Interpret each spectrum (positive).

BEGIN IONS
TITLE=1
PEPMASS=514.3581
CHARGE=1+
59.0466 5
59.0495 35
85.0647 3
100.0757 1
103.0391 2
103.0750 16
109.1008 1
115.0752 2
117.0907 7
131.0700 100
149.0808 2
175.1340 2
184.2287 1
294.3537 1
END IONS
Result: Ion C24H52NO10+, likely [M+NH4]+ of C24H48O10; structure open. (p = 0.94). Retention time: 783 s.
Peak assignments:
m/z 131.0700 C6H11O3+
m/z 117.0907 C6H13O2+
m/z 103.0750 C5H11O2+
m/z 59.0495 C3H7O+
Chance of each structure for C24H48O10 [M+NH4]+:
13% CC(O)COC(C)COC(C)COC(C)COC(C)COC(C)COC(C)COC(C)C(=O)O (in silico)
10% CC(O)COC(C)COC(C)COC(C)COC(C)COC(C)COC(C)COCCC(=O)O
4% CC(O)COC(C)COC(C)COC(C)C(=O)OC(C)COC(C)COC(C)COC(C)CO
73% none of these

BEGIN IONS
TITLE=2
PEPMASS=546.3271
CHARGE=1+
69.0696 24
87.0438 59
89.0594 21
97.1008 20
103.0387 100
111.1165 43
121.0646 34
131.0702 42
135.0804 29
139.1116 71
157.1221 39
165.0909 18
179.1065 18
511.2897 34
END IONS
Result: Ion C27H48NO10+, likely [M+NH4]+ of C27H44O10; structure open. (p = 0.95). Retention time: 905 s.
Peak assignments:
m/z 511.2897 C27H43O9+ loss of H2O + NH3
m/z 179.1065 C11H15O2+
m/z 165.0909 C10H13O2+
m/z 157.1221 C9H17O2+
m/z 139.1116 C9H15O+
m/z 135.0804 C9H11O+
m/z 131.0702 C6H11O3+
m/z 121.0646 C8H9O+
m/z 111.1165 C8H15+
m/z 103.0387 C4H7O3+
m/z 97.1008 C7H13+
m/z 89.0594 C4H9O2+
m/z 87.0438 C4H7O2+
m/z 69.0696 C5H9+

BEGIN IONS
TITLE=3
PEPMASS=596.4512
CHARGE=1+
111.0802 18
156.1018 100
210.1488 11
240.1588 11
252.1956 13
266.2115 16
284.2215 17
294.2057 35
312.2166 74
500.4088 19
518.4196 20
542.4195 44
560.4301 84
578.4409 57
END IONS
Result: Ion formula C34H62NO7+; adduct and structure open. (p = 0.91). Retention time: 940 s.
Peak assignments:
m/z 578.4409 C34H60NO6+ loss of H2O
m/z 560.4301 C34H58NO5+ loss of 2 H2O
m/z 542.4195 C34H56NO4+ loss of 3 H2O
m/z 518.4196 C32H56NO4+ loss of C2H6O3
m/z 500.4088 C32H54NO3+ loss of C2H8O4
m/z 312.2166 C17H30NO4+
m/z 294.2057 C17H28NO3+
m/z 284.2215 C16H30NO3+
m/z 266.2115 C16H28NO2+
m/z 252.1956 C15H26NO2+
m/z 240.1588 C13H22NO3+
m/z 210.1488 C12H20NO2+
m/z 156.1018 C8H14NO2+
m/z 111.0802 C7H11O+

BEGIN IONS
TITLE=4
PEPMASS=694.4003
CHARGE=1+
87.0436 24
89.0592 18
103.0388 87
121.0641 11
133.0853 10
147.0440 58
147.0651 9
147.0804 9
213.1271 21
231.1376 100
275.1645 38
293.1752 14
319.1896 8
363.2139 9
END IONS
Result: Ion C33H60NO14+, likely [M+NH4]+ of C33H56O14; structure open. (p = 0.95). Retention time: 814 s.
Peak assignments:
m/z 319.1896 C19H27O4+
m/z 293.1752 C17H25O4+
m/z 275.1645 C17H23O3+
m/z 231.1376 C15H19O2+
m/z 213.1271 C15H17O+
m/z 147.0804 C10H11O+
m/z 147.0651 C6H11O4+
m/z 147.0440 C9H7O2+
m/z 133.0853 C6H13O3+
m/z 121.0641 C8H9O+
m/z 103.0388 C4H7O3+
m/z 89.0592 C4H9O2+
m/z 87.0436 C4H7O2+

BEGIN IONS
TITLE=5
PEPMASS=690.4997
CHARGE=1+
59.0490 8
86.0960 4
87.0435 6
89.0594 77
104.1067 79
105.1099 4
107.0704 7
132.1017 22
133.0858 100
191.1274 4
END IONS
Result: Ion formula C33H72NO13+; adduct and structure open. Class: Organooxygen compounds. (p = 0.96). Retention time: 871 s.
Peak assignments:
m/z 133.0858 C6H13O3+
m/z 107.0704 C4H11O3+
m/z 89.0594 C4H9O2+
m/z 87.0435 C4H7O2+
m/z 59.0490 C3H7O+

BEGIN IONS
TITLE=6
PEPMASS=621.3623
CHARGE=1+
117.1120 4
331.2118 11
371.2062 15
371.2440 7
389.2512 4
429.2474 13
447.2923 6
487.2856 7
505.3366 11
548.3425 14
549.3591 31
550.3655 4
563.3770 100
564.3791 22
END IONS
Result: No annotation. Retention time: 870 s.

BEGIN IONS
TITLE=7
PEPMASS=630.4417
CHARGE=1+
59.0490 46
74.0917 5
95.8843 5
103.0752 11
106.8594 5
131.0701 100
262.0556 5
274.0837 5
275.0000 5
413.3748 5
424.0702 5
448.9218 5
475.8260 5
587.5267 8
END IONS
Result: Ion C30H64NO12+, likely [M+NH4]+ of C30H60O12; structure open. (p = 0.91). Retention time: 928 s.
Peak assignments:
m/z 262.0556 C9H12NO8+
m/z 131.0701 C6H11O3+
m/z 103.0752 C5H11O2+
m/z 59.0490 C3H7O+
Chance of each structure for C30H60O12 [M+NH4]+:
11% CC(O)COC(C)COC(C)COC(C)COC(C)COC(C)COC(C)COC(C)COC(C)COC(C)C(=O)O (in silico)
4% CC(O)COC(C)COC(C)COC(C)COC(C)COC(C)COC(C)COC(C)COC(C)COCCC(=O)O
85% none of these

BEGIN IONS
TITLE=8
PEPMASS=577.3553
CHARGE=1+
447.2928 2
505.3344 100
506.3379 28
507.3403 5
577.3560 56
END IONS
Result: Ion C27H54NaO11+, likely [M+Na]+ of C27H54O11; structure open. This ion alone may not settle the call. (p = 0.91). Retention time: 854 s.

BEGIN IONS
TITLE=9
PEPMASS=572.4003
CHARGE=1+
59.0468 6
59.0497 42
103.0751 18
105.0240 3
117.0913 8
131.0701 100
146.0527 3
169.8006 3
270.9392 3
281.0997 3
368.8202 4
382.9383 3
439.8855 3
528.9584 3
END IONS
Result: Ion C27H58NO11+, likely [M+NH4]+ of C27H54O11; structure open. (p = 0.95). Retention time: 858 s.
Peak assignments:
m/z 131.0701 C6H11O3+
m/z 117.0913 C6H13O2+
m/z 103.0751 C5H11O2+
m/z 59.0497 C3H7O+
Chance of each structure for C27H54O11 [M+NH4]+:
6% CC(O)COC(C)COC(C)COC(C)COC(C)COC(C)COC(C)COC(C)COC(C)C(=O)O (in silico)
6% CC(O)COC(C)COC(C)COC(C)C(=O)OC(C)COC(C)COC(C)COC(C)COC(C)CO
88% none of these

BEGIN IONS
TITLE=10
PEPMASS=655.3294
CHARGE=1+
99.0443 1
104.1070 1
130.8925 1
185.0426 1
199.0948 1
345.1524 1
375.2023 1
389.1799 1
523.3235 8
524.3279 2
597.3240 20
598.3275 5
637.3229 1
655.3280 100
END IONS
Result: Ion C31H52NaO13+, likely [M+Na]+ of C31H52O13; structure open. (p = 0.94). Retention time: 823 s.
Peak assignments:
m/z 655.3280 C31H52NaO13+ (precursor)
m/z 389.1799 C18H29O9+
m/z 375.2023 C18H31O8+
m/z 185.0426 C6H10NaO5+
m/z 99.0443 C5H7O2+

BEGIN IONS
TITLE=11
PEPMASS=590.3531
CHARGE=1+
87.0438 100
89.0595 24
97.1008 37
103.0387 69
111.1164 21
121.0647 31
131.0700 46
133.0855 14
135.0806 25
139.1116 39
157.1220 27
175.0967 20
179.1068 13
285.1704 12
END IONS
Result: Ion C29H52NO11+, likely [M+NH4]+ of C29H48O11; structure open. (p = 0.96). Retention time: 913 s.
Peak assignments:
m/z 285.1704 C15H25O5+
m/z 179.1068 C11H15O2+
m/z 175.0967 C8H15O4+
m/z 157.1220 C9H17O2+
m/z 139.1116 C9H15O+
m/z 135.0806 C9H11O+
m/z 133.0855 C6H13O3+
m/z 131.0700 C6H11O3+
m/z 121.0647 C8H9O+
m/z 111.1164 C8H15+
m/z 103.0387 C4H7O3+
m/z 97.1008 C7H13+
m/z 89.0595 C4H9O2+
m/z 87.0438 C4H7O2+

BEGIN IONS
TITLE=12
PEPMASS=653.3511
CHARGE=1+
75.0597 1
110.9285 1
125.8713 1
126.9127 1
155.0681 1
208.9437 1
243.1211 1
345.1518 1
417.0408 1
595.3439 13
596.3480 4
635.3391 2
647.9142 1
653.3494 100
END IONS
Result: Ion C32H54NaO12+, likely [M+Na]+ of C32H54O12; structure open. This ion alone may not settle the call. (p = 0.90). Retention time: 964 s.
Peak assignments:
m/z 653.3494 C32H54NaO12+ (precursor)
m/z 635.3391 C32H52NaO11+ loss of H2O
m/z 345.1518 C14H26NaO8+
m/z 155.0681 C6H12NaO3+

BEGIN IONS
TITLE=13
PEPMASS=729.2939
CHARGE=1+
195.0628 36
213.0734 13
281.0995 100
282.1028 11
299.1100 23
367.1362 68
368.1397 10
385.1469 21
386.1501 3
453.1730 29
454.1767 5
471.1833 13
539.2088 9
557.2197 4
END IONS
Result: Ion C32H50NaO17+, likely [M+Na]+ of C32H50O17; structure open. (p = 1.00). Retention time: 950 s.
Peak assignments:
m/z 367.1362 C16H24NaO8+
m/z 299.1100 C12H20NaO7+
m/z 281.0995 C12H18NaO6+
m/z 213.0734 C8H14NaO5+
m/z 195.0628 C8H12NaO4+
Chance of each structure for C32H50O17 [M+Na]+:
23% CC(O)CC(=O)OC(C)CC(=O)OC(C)CC(=O)OC(C)CC(=O)OC(C)CC(=O)OC(C)CC(=O)OC(C)CC(=O)OC(C)CC(=O)O (in silico)
77% none of these

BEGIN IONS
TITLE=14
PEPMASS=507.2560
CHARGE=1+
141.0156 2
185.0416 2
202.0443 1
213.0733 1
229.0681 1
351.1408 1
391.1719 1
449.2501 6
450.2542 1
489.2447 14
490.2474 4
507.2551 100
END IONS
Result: Ion C25H40NaO9+, likely [M+Na]+ of C25H40O9; structure open. (p = 0.91). Retention time: 892 s.
Peak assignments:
m/z 507.2551 C25H40NaO9+ (precursor)
m/z 489.2447 C25H38NaO8+ loss of H2O
m/z 449.2501 C23H38NaO7+ loss of C2H2O2
m/z 391.1719 C19H28NaO7+
m/z 351.1408 C16H24NaO7+
m/z 229.0681 C8H14NaO6+
m/z 213.0733 C8H14NaO5+
m/z 185.0416 C6H10NaO5+
m/z 141.0156 C4H6NaO4+

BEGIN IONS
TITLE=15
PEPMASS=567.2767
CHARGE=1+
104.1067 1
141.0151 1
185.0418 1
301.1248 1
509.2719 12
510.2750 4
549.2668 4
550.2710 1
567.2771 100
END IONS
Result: Ion C27H44NaO11+, likely [M+Na]+ of C27H44O11; structure open. (p = 0.95). Retention time: 788 s.
Peak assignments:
m/z 567.2771 C27H44NaO11+ (precursor)
m/z 549.2668 C27H42NaO10+ loss of H2O
m/z 301.1248 C12H22NaO7+
m/z 185.0418 C6H10NaO5+
m/z 141.0151 C4H6NaO4+
Chance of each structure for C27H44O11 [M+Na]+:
10% CC12CCC(C3(O)OC(C(=O)O)C(O)C(O)C3O)CC1CCC1C2C(O)CC2(C)C1CCC2(O)C(O)CO
90% none of these

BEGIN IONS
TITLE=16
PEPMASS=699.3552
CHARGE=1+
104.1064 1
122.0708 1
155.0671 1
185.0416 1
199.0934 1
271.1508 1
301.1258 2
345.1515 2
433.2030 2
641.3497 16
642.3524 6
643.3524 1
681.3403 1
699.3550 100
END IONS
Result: Ion C33H56NaO14+, likely [M+Na]+ of C33H56O14; structure open. (p = 0.92). Retention time: 813 s.
Peak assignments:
m/z 699.3550 C33H56NaO14+ (precursor)
m/z 433.2030 C18H34NaO10+
m/z 345.1515 C14H26NaO8+
m/z 301.1258 C12H22NaO7+
m/z 271.1508 C12H24NaO5+
m/z 199.0934 C8H16NaO4+
m/z 185.0416 C6H10NaO5+
m/z 155.0671 C6H12NaO3+

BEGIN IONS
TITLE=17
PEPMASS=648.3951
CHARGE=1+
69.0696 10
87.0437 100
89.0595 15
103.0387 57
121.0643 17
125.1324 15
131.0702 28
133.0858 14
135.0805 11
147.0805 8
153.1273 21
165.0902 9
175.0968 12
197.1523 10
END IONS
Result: Ion C32H58NO12+, likely [M+NH4]+ of C32H54O12; structure open. (p = 0.95). Retention time: 967 s.
Peak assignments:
m/z 197.1523 C12H21O2+
m/z 175.0968 C8H15O4+
m/z 165.0902 C10H13O2+
m/z 153.1273 C10H17O+
m/z 147.0805 C10H11O+
m/z 135.0805 C9H11O+
m/z 133.0858 C6H13O3+
m/z 131.0702 C6H11O3+
m/z 125.1324 C9H17+
m/z 121.0643 C8H9O+
m/z 103.0387 C4H7O3+
m/z 89.0595 C4H9O2+
m/z 87.0437 C4H7O2+
m/z 69.0696 C5H9+

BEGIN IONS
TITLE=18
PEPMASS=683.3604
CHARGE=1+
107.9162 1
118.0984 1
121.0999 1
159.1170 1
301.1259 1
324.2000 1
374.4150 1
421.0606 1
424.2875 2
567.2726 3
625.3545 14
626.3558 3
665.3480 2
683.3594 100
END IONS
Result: Best formula C40H47FN4O5 as [M+H]+; not identified further. Retention time: 934 s.
Peak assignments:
m/z 683.3594 C40H48FN4O5+ (precursor)
m/z 665.3480 C40H46FN4O4+ loss of H2O
m/z 625.3545 C38H46FN4O3+ loss of C2H2O2
m/z 301.1259 C21H16FN+•

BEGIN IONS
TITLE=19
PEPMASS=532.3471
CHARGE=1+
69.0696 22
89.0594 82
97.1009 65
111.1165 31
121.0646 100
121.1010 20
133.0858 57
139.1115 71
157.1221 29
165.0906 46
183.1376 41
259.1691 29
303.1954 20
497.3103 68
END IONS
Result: Ion C27H50NO9+, likely [M+NH4]+ of C27H46O9; structure open. (p = 0.91). Retention time: 886 s.
Peak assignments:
m/z 497.3103 C27H45O8+ loss of H2O + NH3
m/z 259.1691 C17H23O2+
m/z 183.1376 C11H19O2+
m/z 165.0906 C10H13O2+
m/z 157.1221 C9H17O2+
m/z 139.1115 C9H15O+
m/z 133.0858 C6H13O3+
m/z 121.1010 C9H13+
m/z 121.0646 C8H9O+
m/z 111.1165 C8H15+
m/z 97.1009 C7H13+
m/z 89.0594 C4H9O2+
m/z 69.0696 C5H9+

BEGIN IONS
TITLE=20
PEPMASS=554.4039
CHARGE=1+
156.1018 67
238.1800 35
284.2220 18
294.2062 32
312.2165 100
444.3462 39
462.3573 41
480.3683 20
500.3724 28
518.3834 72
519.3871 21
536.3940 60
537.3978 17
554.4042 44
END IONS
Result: Ion formula C31H56NO7+; adduct and structure open. (p = 0.91). Retention time: 762 s.
Peak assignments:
m/z 554.4042 C31H56NO7+ (precursor)
m/z 536.3940 C31H54NO6+ loss of H2O
m/z 518.3834 C31H52NO5+ loss of 2 H2O
m/z 500.3724 C31H50NO4+ loss of 3 H2O
m/z 480.3683 C28H50NO5+ loss of C3H6O2
m/z 462.3573 C28H48NO4+ loss of C3H8O3
m/z 444.3462 C28H46NO3+
m/z 312.2165 C17H30NO4+
m/z 294.2062 C17H28NO3+
m/z 284.2220 C16H30NO3+
m/z 238.1800 C14H24NO2+
m/z 156.1018 C8H14NO2+

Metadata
Species: Ostreopsis
MS platform: LTQ Orbitrap Elite
Study design: Non-targeted LC-MS/MS of the exometabolome of an Ostreopsis dinoflagellate culture. Supernatant was extracted on PPL cartridges at pH 2 and pH 8 and compared with blanks and a palytoxin standard.
Run details: method: high m/z range; extract: PPL solid phase extraction at pH 8; material: culture supernatant
Project: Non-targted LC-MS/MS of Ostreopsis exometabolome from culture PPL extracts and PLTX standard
